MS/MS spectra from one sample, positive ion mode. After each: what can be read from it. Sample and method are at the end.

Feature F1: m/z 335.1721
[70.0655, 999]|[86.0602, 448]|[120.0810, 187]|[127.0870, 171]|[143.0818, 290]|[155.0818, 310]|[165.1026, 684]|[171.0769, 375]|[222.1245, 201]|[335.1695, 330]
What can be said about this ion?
C16H23N4O4+; most likely C16H22N4O4 as [M+H]+. No structure assigned. Confidence 0.97. tR 124 s.
Fragment ions: 70.0655 C4H8N+; 86.0602 C4H8NO+; 120.0810 C8H10N+; 127.0870 C6H11N2O+; 143.0818 C6H11N2O2+; 155.0818 C7H11N2O2+; 165.1026 C9H13N2O+; 171.0769 C7H11N2O3+; 222.1245 C11H16N3O2+; 335.1695 C16H23N4O4+ precursor

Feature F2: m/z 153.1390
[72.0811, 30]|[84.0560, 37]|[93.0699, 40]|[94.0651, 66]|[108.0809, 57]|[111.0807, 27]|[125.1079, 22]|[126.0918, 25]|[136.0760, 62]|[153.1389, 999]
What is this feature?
Composition C9H17N2+; not identified further. Confidence 0.91. tR 121 s.
Fragment ions: 72.0811 C4H10N+ (loss of C5H7N); 93.0699 C7H9+ (loss of C2H8N2); 94.0651 C6H8N+ (loss of C3H9N); 108.0809 C7H10N+ (loss of C2H7N); 125.1079 C7H13N2+ (loss of C2H4); 153.1389 C9H17N2+ precursor

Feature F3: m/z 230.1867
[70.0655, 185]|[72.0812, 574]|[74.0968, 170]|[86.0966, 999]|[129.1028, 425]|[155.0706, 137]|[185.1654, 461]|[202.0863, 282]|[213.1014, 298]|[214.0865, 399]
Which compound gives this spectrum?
C11H24N3O2+; most likely C11H23N3O2 as [M+H]+. No structure assigned. Class: Carboxylic acids and derivatives. Confidence 0.93. tR 129 s.
Fragment ions: 70.0655 C4H8N+; 72.0812 C4H10N+; 74.0968 C4H12N+; 86.0966 C5H12N+; 129.1028 C6H13N2O+; 185.1654 C10H21N2O+ (loss of CH3NO)

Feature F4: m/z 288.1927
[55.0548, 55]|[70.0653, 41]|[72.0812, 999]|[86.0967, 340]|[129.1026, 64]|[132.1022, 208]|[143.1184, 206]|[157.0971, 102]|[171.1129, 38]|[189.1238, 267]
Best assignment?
C13H26N3O4+; most likely C13H25N3O4 as [M+H]+. No structure assigned. Confidence 1.00. tR 131 s.
Fragment ions: 55.0548 C4H7+; 70.0653 C4H8N+; 72.0812 C4H10N+; 86.0967 C5H12N+; 129.1026 C6H13N2O+; 132.1022 C6H14NO2+; 143.1184 C7H15N2O+; 157.0971 C7H13N2O2+; 189.1238 C8H17N2O3+ (loss of C5H9NO)
Candidates for C13H25N3O4 [M+H]+, with the chance of each: Val-Gly-Ile, CCC(C)C(NC(=O)CNC(=O)C(N)C(C)C)C(=O)O 0.36; Val-Gly-Leu, CC(C)CC(NC(=O)CNC(=O)C(N)C(C)C)C(=O)O 0.09; something else 0.55

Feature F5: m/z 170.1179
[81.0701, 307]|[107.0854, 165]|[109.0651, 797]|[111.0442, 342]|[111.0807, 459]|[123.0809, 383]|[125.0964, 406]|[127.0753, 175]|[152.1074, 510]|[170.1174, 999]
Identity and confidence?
Composition C9H16NO2+; not identified further. Confidence 1.00. tR 134 s.
Fragment ions: 81.0701 C6H9+ (loss of C3H7NO2); 107.0854 C8H11+ (loss of CH5NO2); 109.0651 C7H9O+ (loss of C2H7NO); 111.0442 C6H7O2+ (loss of C3H9N); 111.0807 C7H11O+ (loss of C2H5NO); 123.0809 C8H11O+ (loss of CH5NO); 125.0964 C8H13O+ (loss of CH3NO); 127.0753 C7H11O2+ (loss of C2H5N); 152.1074 C9H14NO+ (loss of H2O); 170.1174 C9H16NO2+ precursor

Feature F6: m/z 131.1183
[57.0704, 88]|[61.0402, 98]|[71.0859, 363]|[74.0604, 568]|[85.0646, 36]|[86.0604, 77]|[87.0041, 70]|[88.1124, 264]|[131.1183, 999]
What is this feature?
C6H15N2O+; most likely C6H14N2O as [M+H]+. No structure assigned. Class: Organic carbonic acids and derivatives. Confidence 0.98. tR 138 s.
Fragment ions: 57.0704 C4H9+ (loss of C2H6N2O); 71.0859 C5H11+ (loss of CH4N2O); 74.0604 C3H8NO+ (loss of C3H7N); 85.0646 C5H9O+ (loss of CH6N2); 86.0604 C4H8NO+ (loss of C2H7N); 88.1124 C5H14N+ (loss of HNCO); 131.1183 C6H15N2O+ precursor
Candidates for C6H14N2O [M+H]+, with the chance of each: pentylurea, CCCCCNC(N)=O 0.21; 3-methylbutylurea, CC(C)CCNC(N)=O 0.04; something else 0.75

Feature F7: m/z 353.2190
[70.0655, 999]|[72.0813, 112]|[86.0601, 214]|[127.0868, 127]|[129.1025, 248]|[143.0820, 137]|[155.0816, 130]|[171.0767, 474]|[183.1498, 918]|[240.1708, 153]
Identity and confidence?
C17H29N4O4+; most likely C17H28N4O4 as [M+H]+. No structure assigned. Confidence 0.99. tR 148 s.
Fragment ions: 70.0655 C4H8N+; 72.0813 C4H10N+; 86.0601 C4H8NO+; 127.0868 C6H11N2O+; 129.1025 C6H13N2O+; 143.0820 C6H11N2O2+; 155.0816 C7H11N2O2+; 171.0767 C7H11N2O3+; 183.1498 C10H19N2O+; 240.1708 C12H22N3O2+

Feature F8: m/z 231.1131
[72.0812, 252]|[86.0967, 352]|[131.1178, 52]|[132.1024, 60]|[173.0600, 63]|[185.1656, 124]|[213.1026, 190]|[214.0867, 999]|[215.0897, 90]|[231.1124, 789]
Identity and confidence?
Composition C13H15N2O2+; not identified further. Confidence 1.00. tR 126 s.
Fragment ions: 72.0812 C4H10N+; 173.0600 C11H9O2+ (loss of C2H6N2); 213.1026 C13H13N2O+ (loss of H2O); 214.0867 C13H12NO2+ (loss of NH3); 231.1124 C13H15N2O2+ precursor

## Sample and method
Source: Homo sapiens
MS platform: Q Exactive
Sample: method: C18 LC-MS/MS positive mode DDA, Q Exactive; treatment: hydrogen peroxide bleaching; material: tooth crown (enamel and dentin)
Data set: phase 3 300 human teeth samples
